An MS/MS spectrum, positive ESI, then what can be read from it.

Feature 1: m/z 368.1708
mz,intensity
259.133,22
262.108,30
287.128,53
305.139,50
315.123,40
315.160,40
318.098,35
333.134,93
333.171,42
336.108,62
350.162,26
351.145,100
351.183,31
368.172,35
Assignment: Ion formula C18H26NO7+; adduct and structure open. Confidence 1.00. RT 302 s.
Peak formulas, by exact mass: m/z 259.133 C16H19O3+; m/z 262.108 C14H16NO4+; m/z 287.128 C17H19O4+ (loss of CH7NO3); m/z 305.139 C17H21O5+ (loss of CH5NO2); m/z 315.123 C18H19O5+ (loss of 2 H2O + NH3); m/z 333.134 C18H21O6+ (loss of H2O + NH3); m/z 351.145 C18H23O7+ (loss of NH3); m/z 368.172 C18H26NO7+ (precursor)

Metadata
Source given for the study: environmental samples
Acquired on: Q Exactive
Study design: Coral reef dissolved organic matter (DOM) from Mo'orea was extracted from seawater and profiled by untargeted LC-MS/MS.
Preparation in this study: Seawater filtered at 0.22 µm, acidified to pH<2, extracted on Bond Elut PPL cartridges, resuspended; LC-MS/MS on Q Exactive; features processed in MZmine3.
Setting: coral reef, Mo'orea
Method: Q Exactive LC-MS/MS, PPL extract
Material: seawater DOM (PPL extract)
Study: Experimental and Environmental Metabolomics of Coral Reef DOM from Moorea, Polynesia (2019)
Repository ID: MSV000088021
